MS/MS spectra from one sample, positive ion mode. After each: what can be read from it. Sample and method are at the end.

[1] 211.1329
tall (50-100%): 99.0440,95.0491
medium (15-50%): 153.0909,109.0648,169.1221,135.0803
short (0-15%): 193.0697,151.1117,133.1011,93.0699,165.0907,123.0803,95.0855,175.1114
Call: Ion formula C12H19O3+; adduct and structure open. Elutes at 3.7 min.
Peak assignments: 93.0699: C7H9+; 95.0491: C6H7O+; 95.0855: C7H11+; 99.0440: C5H7O2+; 109.0648: C7H9O+; 123.0803: C8H11O+ (C4H8O2 lost); 133.1011: C10H13+ (C2H6O3 lost); 135.0803: C9H11O+ (C3H8O2 lost); 151.1117: C10H15O+ (C2H4O2 lost); 153.0909: C9H13O2+ (C3H6O lost); 165.0907: C10H13O2+ (C2H6O lost); 169.1221: C10H17O2+ (C2H2O lost); 175.1114: C12H15O+ (2 H2O lost)

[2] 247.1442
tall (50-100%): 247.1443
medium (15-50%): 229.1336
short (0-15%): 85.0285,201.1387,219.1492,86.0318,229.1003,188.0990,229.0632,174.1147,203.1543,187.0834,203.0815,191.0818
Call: Ion formula C14H19N2O2+; adduct and structure open. Elutes at 3.4 min.
Peak assignments: 85.0285: C4H5O2+; 201.1387: C13H17N2+ (CH2O2 lost); 219.1492: C13H19N2O+ (CO lost); 229.1336: C14H17N2O+ (H2O lost); 247.1443: precursor

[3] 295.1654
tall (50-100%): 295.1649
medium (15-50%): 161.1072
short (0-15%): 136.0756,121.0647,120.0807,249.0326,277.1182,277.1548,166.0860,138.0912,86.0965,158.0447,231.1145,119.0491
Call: Ion formula C15H23N2O4+; adduct and structure open. Elutes at 3.2 min.
Peak assignments: 86.0965: C5H12N+; 120.0807: C8H10N+; 121.0647: C8H9O+; 136.0756: C8H10NO+; 138.0912: C8H12NO+; 158.0447: C6H8NO4+; 161.1072: C10H13N2+; 166.0860: C9H12NO2+; 277.1548: C15H21N2O3+ (H2O lost); 295.1649: precursor

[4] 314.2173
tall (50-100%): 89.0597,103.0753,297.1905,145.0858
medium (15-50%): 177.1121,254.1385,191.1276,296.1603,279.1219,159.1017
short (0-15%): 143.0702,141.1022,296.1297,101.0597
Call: C13H32NO7+; most likely C13H28O7 as [M+NH4]+. No structure assigned. Elutes at 3.9 min.
Peak assignments: 89.0597: C4H9O2+; 101.0597: C5H9O2+; 103.0753: C5H11O2+; 143.0702: C7H11O3+; 145.0858: C7H13O3+; 159.1017: C8H15O3+; 297.1905: C13H29O7+ (NH3 lost)

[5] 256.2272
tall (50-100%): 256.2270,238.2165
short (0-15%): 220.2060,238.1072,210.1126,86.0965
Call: C15H30NO2+; most likely C15H29NO2 as [M+H]+. No structure assigned. Elutes at 3.8 min.
Peak assignments: 220.2060: C15H26N+ (2 H2O lost); 238.2165: C15H28NO+ (H2O lost); 256.2270: precursor

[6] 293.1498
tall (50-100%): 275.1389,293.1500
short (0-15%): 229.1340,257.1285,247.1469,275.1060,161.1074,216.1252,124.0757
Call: Ion formula C15H21N2O4+; adduct and structure open. Elutes at 3.6 min.
Candidates for C15H20N2O4 [M+H]+, with the chance of each: Epiderstatin, CC1CC(C)C(O)=NC1=CC(=O)CC1CC(=O)N=C(O)C1 0.56; CC1(C)CC(=N)C(=C(O)CC2CC(=O)NC(=O)C2)C(=O)C1 0.03; other 0.41
Peak assignments: 229.1340: C14H17N2O+ (CH2O2 + H2O lost); 257.1285: C15H17N2O2+ (2 H2O lost); 275.1389: C15H19N2O3+ (H2O lost); 293.1500: precursor

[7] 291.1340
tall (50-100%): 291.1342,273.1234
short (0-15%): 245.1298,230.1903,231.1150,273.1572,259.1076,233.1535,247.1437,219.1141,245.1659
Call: Ion formula C15H19N2O4+; adduct and structure open. Elutes at 3.8 min.
Peak assignments: 273.1234: C15H17N2O3+ (H2O lost); 291.1342: precursor

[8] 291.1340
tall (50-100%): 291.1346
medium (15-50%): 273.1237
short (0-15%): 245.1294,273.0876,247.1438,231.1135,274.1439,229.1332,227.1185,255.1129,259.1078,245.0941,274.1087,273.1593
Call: Ion formula C15H19N2O4+; adduct and structure open. Elutes at 3.2 min.
Peak assignments: 227.1185: C14H15N2O+ (CH2O2 + H2O lost); 229.1332: C14H17N2O+ (CH2O3 lost); 231.1135: C13H15N2O2+ (C2H4O2 lost); 245.1294: C14H17N2O2+ (CH2O2 lost); 247.1438: C14H19N2O2+ (CO2 lost); 255.1129: C15H15N2O2+ (2 H2O lost); 259.1078: C14H15N2O3+ (CH4O lost); 273.1237: C15H17N2O3+ (H2O lost); 291.1346: precursor

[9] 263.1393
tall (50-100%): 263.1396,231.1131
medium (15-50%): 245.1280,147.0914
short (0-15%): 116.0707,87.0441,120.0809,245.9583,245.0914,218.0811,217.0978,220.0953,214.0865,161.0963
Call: Ion formula C14H19N2O3+; adduct and structure open. Elutes at 4.0 min.
Peak assignments: 87.0441: C4H7O2+; 116.0707: C5H10NO2+; 120.0809: C8H10N+; 147.0914: C9H11N2+; 161.0963: C11H13O+; 214.0865: C13H12NO2+ (CH7NO lost); 217.0978: C12H13N2O2+ (C2H6O lost); 218.0811: C12H12NO3+ (C2H7N lost); 231.1131: C13H15N2O2+ (CH4O lost); 245.1280: C14H17N2O2+ (H2O lost); 263.1396: precursor

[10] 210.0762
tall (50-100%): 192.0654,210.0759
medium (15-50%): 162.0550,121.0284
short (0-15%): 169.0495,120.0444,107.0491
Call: C10H12NO4+; most likely C10H11NO4 as [M+H]+. No structure assigned. Elutes at 3.5 min.
Peak assignments: 121.0284: C7H5O2+ (C3H7NO2 lost); 162.0550: C9H8NO2+ (CH4O2 lost); 192.0654: C10H10NO3+ (H2O lost); 210.0759: precursor

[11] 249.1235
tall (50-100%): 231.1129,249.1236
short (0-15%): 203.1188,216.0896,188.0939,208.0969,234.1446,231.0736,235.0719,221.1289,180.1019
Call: Ion formula C13H17N2O3+; adduct and structure open. Elutes at 3.2 min.
Peak assignments: 203.1188: C12H15N2O+ (CH2O2 lost); 208.0969: C11H14NO3+ (C2H3N lost); 231.1129: C13H15N2O2+ (H2O lost); 249.1236: precursor

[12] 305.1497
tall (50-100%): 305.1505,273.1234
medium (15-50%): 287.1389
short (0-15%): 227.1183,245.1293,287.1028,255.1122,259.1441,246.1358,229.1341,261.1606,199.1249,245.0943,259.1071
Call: Ion formula C16H21N2O4+; adduct and structure open. Elutes at 3.9 min.
Peak assignments: 227.1183: C14H15N2O+ (C2H6O3 lost); 245.1293: C14H17N2O2+ (C2H4O2 lost); 255.1122: C15H15N2O2+ (CH6O2 lost); 259.1441: C15H19N2O2+ (CH2O2 lost); 273.1234: C15H17N2O3+ (CH4O lost); 287.1389: C16H19N2O3+ (H2O lost); 305.1505: precursor

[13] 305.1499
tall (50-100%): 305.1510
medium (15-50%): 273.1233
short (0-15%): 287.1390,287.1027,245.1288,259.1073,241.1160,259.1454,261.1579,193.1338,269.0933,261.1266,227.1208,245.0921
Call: Ion formula C16H21N2O4+; adduct and structure open. Elutes at 3.6 min.
Peak assignments: 193.1338: C11H17N2O+; 245.0921: C13H13N2O3+ (C3H8O lost); 245.1288: C14H17N2O2+ (C2H4O2 lost); 259.1073: C14H15N2O3+ (C2H6O lost); 273.1233: C15H17N2O3+ (CH4O lost); 287.1390: C16H19N2O3+ (H2O lost); 305.1510: precursor

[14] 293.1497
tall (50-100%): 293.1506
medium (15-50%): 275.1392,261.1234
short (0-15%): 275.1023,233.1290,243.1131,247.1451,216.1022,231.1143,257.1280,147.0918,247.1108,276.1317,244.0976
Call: Ion formula C15H21N2O4+; adduct and structure open. Elutes at 3.4 min.
Peak assignments: 147.0918: C9H11N2+; 216.1022: C13H14NO2+ (C2H7NO2 lost); 233.1290: C13H17N2O2+ (C2H4O2 lost); 243.1131: C14H15N2O2+ (CH6O2 lost); 244.0976: C14H14NO3+ (CH7NO lost); 247.1451: C14H19N2O2+ (CH2O2 lost); 257.1280: C15H17N2O2+ (2 H2O lost); 261.1234: C14H17N2O3+ (CH4O lost); 275.1392: C15H19N2O3+ (H2O lost); 293.1506: precursor

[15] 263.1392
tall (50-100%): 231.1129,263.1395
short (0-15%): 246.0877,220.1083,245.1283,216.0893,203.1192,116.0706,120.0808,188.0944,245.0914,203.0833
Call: Ion formula C14H19N2O3+; adduct and structure open. Elutes at 3.9 min.
Peak assignments: 116.0706: C5H10NO2+; 231.1129: C13H15N2O2+ (CH4O lost); 245.1283: C14H17N2O2+ (H2O lost); 263.1395: precursor

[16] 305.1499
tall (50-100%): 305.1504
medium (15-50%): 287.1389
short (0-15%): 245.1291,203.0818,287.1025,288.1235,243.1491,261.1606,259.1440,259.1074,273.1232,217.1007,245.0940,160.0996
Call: Ion formula C16H21N2O4+; adduct and structure open. Elutes at 3.8 min.
Peak assignments: 203.0818: C11H11N2O2+; 243.1491: C15H19N2O+ (CH2O3 lost); 245.1291: C14H17N2O2+ (C2H4O2 lost); 259.1074: C14H15N2O3+ (C2H6O lost); 259.1440: C15H19N2O2+ (CH2O2 lost); 261.1606: C15H21N2O2+ (CO2 lost); 273.1232: C15H17N2O3+ (CH4O lost); 287.1389: C16H19N2O3+ (H2O lost); 288.1235: C16H18NO4+ (NH3 lost); 305.1504: precursor

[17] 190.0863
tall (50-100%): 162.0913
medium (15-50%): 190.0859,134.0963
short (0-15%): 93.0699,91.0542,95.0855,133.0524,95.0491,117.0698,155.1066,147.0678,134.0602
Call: Ion formula C11H12NO2+; adduct and structure open. Elutes at 4.0 min.
Peak assignments: 91.0542: C7H7+ (C4H5NO2 lost); 93.0699: C7H9+ (C4H3NO2 lost); 95.0491: C6H7O+ (C5H5NO lost); 134.0963: C9H12N+ (C2O2 lost); 162.0913: C10H12NO+ (CO lost); 190.0859: precursor

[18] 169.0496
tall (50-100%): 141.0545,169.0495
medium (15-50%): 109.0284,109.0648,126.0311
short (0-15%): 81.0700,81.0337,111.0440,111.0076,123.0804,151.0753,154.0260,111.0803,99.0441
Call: Ion formula C8H9O4+; adduct and structure open. Likely class: Organooxygen compounds. Elutes at 3.5 min.
Peak assignments: 81.0337: C5H5O+ (C3H4O3 lost); 81.0700: C6H9+ (C2O4 lost); 109.0284: C6H5O2+ (C2H4O2 lost); 111.0076: C5H3O3+ (C3H6O lost); 111.0440: C6H7O2+ (C2H2O2 lost); 126.0311: C6H6O3+•; 141.0545: C7H9O3+ (CO lost); 169.0495: precursor

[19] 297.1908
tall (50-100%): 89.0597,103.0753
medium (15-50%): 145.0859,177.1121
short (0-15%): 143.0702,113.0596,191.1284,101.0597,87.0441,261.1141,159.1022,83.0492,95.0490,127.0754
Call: C13H29O7+; most likely C13H28O7 as [M+H]+. No structure assigned. Elutes at 3.9 min.
Peak assignments: 83.0492: C5H7O+; 87.0441: C4H7O2+; 89.0597: C4H9O2+; 95.0490: C6H7O+; 101.0597: C5H9O2+; 103.0753: C5H11O2+; 113.0596: C6H9O2+; 127.0754: C7H11O2+; 143.0702: C7H11O3+; 145.0859: C7H13O3+; 159.1022: C8H15O3+; 177.1121: C8H17O4+; 191.1284: C9H19O4+

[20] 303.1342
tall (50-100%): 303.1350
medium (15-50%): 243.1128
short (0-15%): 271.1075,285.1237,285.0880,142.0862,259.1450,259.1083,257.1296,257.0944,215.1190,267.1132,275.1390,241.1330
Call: Ion formula C16H19N2O4+; adduct and structure open. Elutes at 3.3 min.
Peak assignments: 142.0862: C7H12NO2+; 241.1330: C15H17N2O+ (CH2O3 lost); 243.1128: C14H15N2O2+ (C2H4O2 lost); 259.1083: C14H15N2O3+ (C2H4O lost); 259.1450: C15H19N2O2+ (CO2 lost); 267.1132: C16H15N2O2+ (2 H2O lost); 271.1075: C15H15N2O3+ (CH4O lost); 275.1390: C15H19N2O3+ (CO lost); 285.1237: C16H17N2O3+ (H2O lost); 303.1350: precursor

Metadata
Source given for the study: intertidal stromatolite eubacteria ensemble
Mass spectrometer: Q Exactive
Preparation in this study: Water filtered, solid-phase extracted (PPL), eluted with methanol; reverse-phase C18 LC-MS on Q Exactive, positive electrospray.
Study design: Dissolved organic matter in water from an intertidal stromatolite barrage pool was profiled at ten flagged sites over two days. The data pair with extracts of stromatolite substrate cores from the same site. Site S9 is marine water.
Site: S10
Method: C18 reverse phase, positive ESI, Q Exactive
Material: pool water (dissolved organic matter)
Setting: stromatolite barrage pool
Title: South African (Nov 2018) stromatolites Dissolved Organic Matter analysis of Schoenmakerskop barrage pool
